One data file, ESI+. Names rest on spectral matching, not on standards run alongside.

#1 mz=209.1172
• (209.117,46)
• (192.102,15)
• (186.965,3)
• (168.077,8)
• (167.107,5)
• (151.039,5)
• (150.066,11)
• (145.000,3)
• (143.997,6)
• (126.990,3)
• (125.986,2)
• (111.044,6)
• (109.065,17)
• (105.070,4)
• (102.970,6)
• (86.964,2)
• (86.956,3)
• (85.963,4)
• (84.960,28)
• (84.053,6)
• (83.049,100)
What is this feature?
Ion formula C12H17O3+; adduct and structure open. Retention time: 392 s.
Assigned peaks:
209.117 = C12H17O3+ (precursor)
167.107 = C10H15O2+ (C2H2O lost)
151.039 = C8H7O3+ (C4H10 lost)
111.044 = C6H7O2+ (C6H10O lost)
109.065 = C7H9O+ (C5H8O2 lost)
105.070 = C8H9+ (C4H8O3 lost)
83.049 = C5H7O+ (C7H10O2 lost)

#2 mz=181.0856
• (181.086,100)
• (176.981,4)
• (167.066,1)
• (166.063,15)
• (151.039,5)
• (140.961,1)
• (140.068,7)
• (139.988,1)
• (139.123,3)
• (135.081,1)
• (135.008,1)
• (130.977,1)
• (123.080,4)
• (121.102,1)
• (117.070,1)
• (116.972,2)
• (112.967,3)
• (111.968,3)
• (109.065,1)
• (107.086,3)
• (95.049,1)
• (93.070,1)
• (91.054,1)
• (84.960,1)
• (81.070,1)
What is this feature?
Ion formula C10H13O3+; adduct and structure open. Retention time: 334 s.
Assigned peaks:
181.086 = C10H13O3+ (precursor)
166.063 = C9H10O3+•
151.039 = C8H7O3+ (C2H6 lost)
135.081 = C9H11O+ (CH2O2 lost)
123.080 = C8H11O+ (C2H2O2 lost)
109.065 = C7H9O+ (C3H4O2 lost)
107.086 = C8H11+ (C2H2O3 lost)
93.070 = C7H9+ (C3H4O3 lost)
91.054 = C7H7+ (C3H6O3 lost)
81.070 = C6H9+ (C4H4O3 lost)

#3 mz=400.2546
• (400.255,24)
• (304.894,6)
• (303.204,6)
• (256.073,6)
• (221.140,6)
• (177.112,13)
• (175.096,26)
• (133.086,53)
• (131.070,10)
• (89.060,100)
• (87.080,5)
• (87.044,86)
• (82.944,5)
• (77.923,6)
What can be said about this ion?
Likely formula C17H34O9 ([M+NH4]+, ion C17H38NO9+). Retention time: 266 s.
Chance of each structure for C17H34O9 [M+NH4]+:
COCCOCCOCCOCCOCCOCCOCCC(=O)OC (30%)
other (70%)
Assigned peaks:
400.255 = C17H38NO9+ (precursor)
177.112 = C8H17O4+
175.096 = C8H15O4+
133.086 = C6H13O3+
131.070 = C6H11O3+
89.060 = C4H9O2+
87.080 = C5H11O+
87.044 = C4H7O2+

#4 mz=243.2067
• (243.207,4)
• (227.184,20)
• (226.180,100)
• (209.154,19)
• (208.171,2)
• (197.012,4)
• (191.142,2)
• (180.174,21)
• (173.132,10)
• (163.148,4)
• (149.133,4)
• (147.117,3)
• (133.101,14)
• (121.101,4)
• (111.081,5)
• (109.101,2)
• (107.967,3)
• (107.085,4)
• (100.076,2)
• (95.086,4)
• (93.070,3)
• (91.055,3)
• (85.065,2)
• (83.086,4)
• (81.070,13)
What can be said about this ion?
Likely formula C13H26N2O2 ([M+H]+, ion C13H27N2O2+). Class: Fatty Acyls. Retention time: 375 s.
Chance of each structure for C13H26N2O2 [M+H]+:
tridecanediamide, NC(=O)CCCCCCCCCCCC(N)=O (39%)
other (61%)
Assigned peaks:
243.207 = C13H27N2O2+ (precursor)
226.180 = C13H24NO2+ (NH3 lost)
180.174 = C12H22N+ (CH5NO2 lost)
163.148 = C12H19+ (CH8N2O2 lost)
133.101 = C10H13+ (C3H14N2O2 lost)
121.101 = C9H13+ (C4H14N2O2 lost)
111.081 = C7H11O+ (C6H16N2O lost)
107.085 = C8H11+ (C5H16N2O2 lost)
95.086 = C7H11+ (C6H16N2O2 lost)
81.070 = C6H9+ (C7H18N2O2 lost)

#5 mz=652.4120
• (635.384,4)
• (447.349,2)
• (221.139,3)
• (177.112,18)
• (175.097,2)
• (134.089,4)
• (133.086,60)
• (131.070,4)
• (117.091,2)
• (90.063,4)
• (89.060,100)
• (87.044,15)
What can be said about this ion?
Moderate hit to HO-PEG14-OH, O(CCO)CCOCCOCCOCCOCCOCCOCCOCCOCCOCCOCCOCCOCCO; C28H58O15 as [M+NH4]+. The formula is firmer than the structure. Retention time: 283 s.
Assigned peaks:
221.139 = C10H21O5+
177.112 = C8H17O4+
175.097 = C8H15O4+
133.086 = C6H13O3+
131.070 = C6H11O3+
117.091 = C6H13O2+
89.060 = C4H9O2+
87.044 = C4H7O2+

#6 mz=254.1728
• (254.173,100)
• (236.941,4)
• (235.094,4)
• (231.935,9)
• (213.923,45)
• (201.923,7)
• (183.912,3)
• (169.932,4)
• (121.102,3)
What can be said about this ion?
No confident match or formula. Retention time: 263 s.

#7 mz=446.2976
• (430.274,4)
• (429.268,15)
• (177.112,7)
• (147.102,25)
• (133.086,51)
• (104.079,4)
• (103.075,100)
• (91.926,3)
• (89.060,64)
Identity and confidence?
Likely formula C19H40O10 ([M+NH4]+, ion C19H44NO10+). Class: Organooxygen compounds. Retention time: 266 s.
Chance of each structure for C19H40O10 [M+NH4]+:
nonaethylene glycol monomethyl ether, COCCOCCOCCOCCOCCOCCOCCOCCOCCO (50%)
other (50%)
Assigned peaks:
429.268 = C19H41O10+ (NH3 lost)
177.112 = C8H17O4+
147.102 = C7H15O3+
133.086 = C6H13O3+
103.075 = C5H11O2+
89.060 = C4H9O2+

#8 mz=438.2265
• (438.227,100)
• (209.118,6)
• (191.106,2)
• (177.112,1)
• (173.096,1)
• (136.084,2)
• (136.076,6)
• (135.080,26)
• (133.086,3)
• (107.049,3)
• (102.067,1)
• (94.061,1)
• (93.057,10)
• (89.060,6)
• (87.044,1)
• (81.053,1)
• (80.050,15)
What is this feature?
Likely formula C26H32NO5 ([M]+, ion C26H32NO5+). Class: Benzene and substituted derivatives. Retention time: 359 s.
Chance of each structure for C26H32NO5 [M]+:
CC(C)(c1ccc(OCC(O)CO)cc1)c1ccc(OCC(O)C[n+]2ccccc2)cc1 (in silico) (20%)
other (80%)
Assigned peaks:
438.227 = C26H32NO5+ (precursor)
209.118 = C12H17O3+
191.106 = C12H15O2+
173.096 = C12H13O+
136.076 = C8H10NO+
135.080 = C9H11O+
107.049 = C7H7O+
93.057 = C6H7N+•
80.050 = C5H6N+

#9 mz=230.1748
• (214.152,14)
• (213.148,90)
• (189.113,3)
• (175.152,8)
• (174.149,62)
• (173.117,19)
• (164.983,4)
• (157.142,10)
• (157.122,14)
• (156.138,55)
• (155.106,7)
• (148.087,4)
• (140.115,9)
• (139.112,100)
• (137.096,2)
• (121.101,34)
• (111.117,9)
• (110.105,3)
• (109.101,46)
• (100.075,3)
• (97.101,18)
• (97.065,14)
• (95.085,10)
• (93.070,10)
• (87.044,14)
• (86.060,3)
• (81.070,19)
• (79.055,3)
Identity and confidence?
Ion formula C12H24NO3+; adduct and structure open. Retention time: 344 s.
Assigned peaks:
213.148 = C12H21O3+ (NH3 lost)
174.149 = C9H20NO2+ (C3H4O lost)
173.117 = C9H17O3+ (C3H7N lost)
157.122 = C9H17O2+ (C3H7NO lost)
156.138 = C9H18NO+ (C3H6O2 lost)
155.106 = C9H15O2+ (C3H9NO lost)
139.112 = C9H15O+ (C3H9NO2 lost)
121.101 = C9H13+ (C3H11NO3 lost)
111.117 = C8H15+ (C4H9NO3 lost)
109.101 = C8H13+ (C4H11NO3 lost)
97.101 = C7H13+ (C5H11NO3 lost)
97.065 = C6H9O+ (C6H15NO2 lost)
95.085 = C7H11+ (C5H13NO3 lost)
93.070 = C7H9+ (C5H15NO3 lost)
87.044 = C4H7O2+ (C8H17NO lost)
81.070 = C6H9+ (C6H15NO3 lost)

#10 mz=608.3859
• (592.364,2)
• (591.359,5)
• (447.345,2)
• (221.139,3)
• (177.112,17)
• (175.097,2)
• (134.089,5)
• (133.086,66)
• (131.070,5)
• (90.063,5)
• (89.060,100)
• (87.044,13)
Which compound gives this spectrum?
Neutral formula C26H54O14 ([M+NH4]+); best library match HO-PEG13-OH, SMILES OCCOCCOCCOCCOCCOCCOCCOCCOCCOCCOCCOCCOCCO. Retention time: 275 s.
Assigned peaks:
221.139 = C10H21O5+ (*CCOCCOCCOCCOCCO)
177.112 = C8H17O4+ (*CCOCCOCCOCCO)
133.086 = C6H13O3+ (*CCOCCOCCO)
89.060 = C4H9O2+ (*CCOCCO)
87.044 = C4H7O2+

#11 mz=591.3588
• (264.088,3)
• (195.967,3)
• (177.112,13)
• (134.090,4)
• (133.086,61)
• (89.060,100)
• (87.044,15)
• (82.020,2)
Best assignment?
HO-PEG13-OH, C26H54O14, [M+H]+, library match (level 2). SMILES OCCOCCOCCOCCOCCOCCOCCOCCOCCOCCOCCOCCOCCO. Retention time: 276 s.
Assigned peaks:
177.112 = C8H17O4+ (*CCOCCOCCOCCO)
133.086 = C6H13O3+ (*CCOCCOCCO)
89.060 = C4H9O2+ (*CCOCCO)
87.044 = C4H7O2+

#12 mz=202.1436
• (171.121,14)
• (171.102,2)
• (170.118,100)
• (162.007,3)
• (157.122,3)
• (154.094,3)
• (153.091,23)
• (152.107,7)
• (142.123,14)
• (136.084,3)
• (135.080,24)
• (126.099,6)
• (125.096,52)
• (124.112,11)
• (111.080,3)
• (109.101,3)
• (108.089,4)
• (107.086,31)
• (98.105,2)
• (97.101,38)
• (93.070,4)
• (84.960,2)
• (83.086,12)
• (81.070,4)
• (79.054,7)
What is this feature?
Likely formula C10H19NO3 ([M+H]+, ion C10H20NO3+). Class: Fatty Acyls. Retention time: 336 s.
Chance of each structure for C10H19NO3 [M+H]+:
methyl 9-amino-9-oxononanoate, COC(=O)CCCCCCCC(N)=O (42%)
10-amino-10-oxodecanoic acid, NC(=O)CCCCCCCCC(=O)O (3%)
8-amino-3,6-dimethyl-8-oxooctanoic acid, CC(CCC(C)CC(=O)O)CC(N)=O (3%)
other (52%)
Assigned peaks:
170.118 = C9H16NO2+ (CH4O lost)
153.091 = C9H13O2+ (CH7NO lost)
152.107 = C9H14NO+ (CH6O2 lost)
142.123 = C8H16NO+ (C2H4O2 lost)
135.080 = C9H11O+ (CH9NO2 lost)
125.096 = C8H13O+ (C2H7NO2 lost)
124.112 = C8H14N+ (C2H6O3 lost)
107.086 = C8H11+ (C2H9NO3 lost)
97.101 = C7H13+ (C3H7NO3 lost)
93.070 = C7H9+ (C3H11NO3 lost)
83.086 = C6H11+ (C4H9NO3 lost)
79.054 = C6H7+ (C4H13NO3 lost)

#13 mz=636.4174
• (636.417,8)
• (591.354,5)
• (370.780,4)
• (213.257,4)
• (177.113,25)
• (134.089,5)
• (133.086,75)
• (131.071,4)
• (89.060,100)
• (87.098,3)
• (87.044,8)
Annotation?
Likely formula C28H58O14 ([M+NH4]+, ion C28H62NO14+). Class: Organooxygen compounds. Retention time: 275 s.
Chance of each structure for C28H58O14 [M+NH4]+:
CCOCCOCCOCCOCCOCCOCCOCCOCCOCCOCCOCCOCCOCCO (19%)
OCCOCCOCCOCCOCCOCCOCCCCOCCOCCOCCOCCOCCOCCO (in silico) (13%)
other (68%)
Assigned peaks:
636.417 = C28H62NO14+ (precursor)
177.113 = C8H17O4+
133.086 = C6H13O3+
89.060 = C4H9O2+
87.044 = C4H7O2+

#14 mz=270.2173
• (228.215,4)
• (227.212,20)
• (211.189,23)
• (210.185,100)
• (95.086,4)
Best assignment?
Likely formula C14H27N3O2 ([M+H]+, ion C14H28N3O2+). Retention time: 361 s.
Assigned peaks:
227.212 = C13H27N2O+ (HNCO lost)
210.185 = C13H24NO+ (CH4N2O lost)

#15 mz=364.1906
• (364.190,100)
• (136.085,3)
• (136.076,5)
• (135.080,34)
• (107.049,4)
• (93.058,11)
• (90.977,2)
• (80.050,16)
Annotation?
Ion formula C23H26NO3+; adduct and structure open. Class: Benzene and substituted derivatives. Retention time: 389 s.
Assigned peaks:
364.190 = C23H26NO3+ (precursor)
136.076 = C8H10NO+
135.080 = C9H11O+
107.049 = C7H7O+
93.058 = C6H7N+•
80.050 = C5H6N+

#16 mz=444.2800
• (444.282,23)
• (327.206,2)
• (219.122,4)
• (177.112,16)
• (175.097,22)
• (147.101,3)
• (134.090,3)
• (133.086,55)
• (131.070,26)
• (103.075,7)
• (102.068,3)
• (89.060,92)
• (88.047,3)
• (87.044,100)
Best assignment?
Likely formula C19H38O10 ([M+NH4]+, ion C19H42NO10+). Retention time: 286 s.
Chance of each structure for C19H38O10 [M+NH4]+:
COCCOCCOCCOCCOCCOCCOCCOCCC(=O)OC (14%)
OCCOCCOCCOCCOCCOCCOCCOCCOCC1CO1 (5%)
other (81%)
Assigned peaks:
444.282 = C19H42NO10+ (precursor)
177.112 = C8H17O4+
175.097 = C8H15O4+
133.086 = C6H13O3+
131.070 = C6H11O3+
103.075 = C5H11O2+
89.060 = C4H9O2+
87.044 = C4H7O2+

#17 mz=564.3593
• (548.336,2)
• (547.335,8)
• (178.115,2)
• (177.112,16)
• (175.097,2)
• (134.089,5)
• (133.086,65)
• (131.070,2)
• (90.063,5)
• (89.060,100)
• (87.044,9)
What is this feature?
dodecaethylene glycol, C24H50O13, [M+NH4]+, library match (level 2). SMILES OCCOCCOCCOCCOCCOCCOCCOCCOCCOCCOCCOCCO. Class: Organooxygen compounds. Retention time: 257 s.
Assigned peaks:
547.335 = C24H51O13+ (NH3 lost)
177.112 = C8H17O4+ (*CCOCCOCCOCCO)
175.097 = C8H15O4+
133.086 = C6H13O3+ (*CCOCCOCCO)
131.070 = C6H11O3+
89.060 = C4H9O2+ (*CCOCCO)
87.044 = C4H7O2+

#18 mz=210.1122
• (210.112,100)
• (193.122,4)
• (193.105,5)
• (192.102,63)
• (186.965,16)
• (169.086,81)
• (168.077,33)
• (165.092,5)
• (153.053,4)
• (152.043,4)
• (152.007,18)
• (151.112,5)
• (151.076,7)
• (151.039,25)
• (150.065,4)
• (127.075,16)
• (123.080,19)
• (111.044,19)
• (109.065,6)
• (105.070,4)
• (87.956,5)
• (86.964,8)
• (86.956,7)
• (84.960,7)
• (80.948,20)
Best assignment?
Ion formula C11H16NO3+; adduct and structure open. Retention time: 273 s.
Assigned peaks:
210.112 = C11H16NO3+ (precursor)
192.102 = C11H14NO2+ (H2O lost)
169.086 = C9H13O3+ (C2H3N lost)
165.092 = C10H13O2+ (CH3NO lost)
151.112 = C10H15O+ (CHNO2 lost)
151.076 = C9H11O2+ (C2H5NO lost)
151.039 = C8H7O3+ (C3H9N lost)
127.075 = C7H11O2+ (C4H5NO lost)
123.080 = C8H11O+ (C3H5NO2 lost)
111.044 = C6H7O2+ (C5H9NO lost)
109.065 = C7H9O+ (C4H7NO2 lost)
105.070 = C8H9+ (C3H7NO3 lost)

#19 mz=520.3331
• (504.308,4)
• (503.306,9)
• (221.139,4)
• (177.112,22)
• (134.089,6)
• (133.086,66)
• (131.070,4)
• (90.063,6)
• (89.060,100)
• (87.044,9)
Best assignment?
undecaethylene glycol, C22H46O12, [M+NH4]+, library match (level 2). SMILES OCCOCCOCCOCCOCCOCCOCCOCCOCCOCCOCCO. Compound class: Organic oxygen compounds > Organooxygen compounds. Retention time: 257 s.
Assigned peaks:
503.306 = C22H47O12+ (NH3 lost)
221.139 = C10H21O5+ (*CCOCCOCCOCCOCCO)
177.112 = C8H17O4+ (*CCOCCOCCOCCO)
133.086 = C6H13O3+ (*CCOCCOCCO)
131.070 = C6H11O3+
89.060 = C4H9O2+ (*CCOCCO)
87.044 = C4H7O2+

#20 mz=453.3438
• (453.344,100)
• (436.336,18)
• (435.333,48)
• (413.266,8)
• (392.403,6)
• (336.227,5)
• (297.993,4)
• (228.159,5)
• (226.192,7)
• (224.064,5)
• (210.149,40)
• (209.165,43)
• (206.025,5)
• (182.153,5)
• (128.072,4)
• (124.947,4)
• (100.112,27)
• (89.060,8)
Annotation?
Ion formula C24H45N4O4+; adduct and structure open. Class: Lactams. Retention time: 282 s.
Assigned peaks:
453.344 = C24H45N4O4+ (precursor)
435.333 = C24H43N4O3+ (H2O lost)
336.227 = C18H30N3O3+ (C6H15NO lost)
228.159 = C12H22NO3+
226.192 = C12H24N3O+
210.149 = C12H20NO2+
209.165 = C12H21N2O+
182.153 = C11H20NO+
128.072 = C6H10NO2+
100.112 = C6H14N+

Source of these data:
Instrument: Q Exactive
Study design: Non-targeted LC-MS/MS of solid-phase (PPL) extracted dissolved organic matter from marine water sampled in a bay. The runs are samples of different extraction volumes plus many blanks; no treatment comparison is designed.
Method: positive mode
Run type: blank
Data set: Marine DOM Hawaii K-Bay Survey
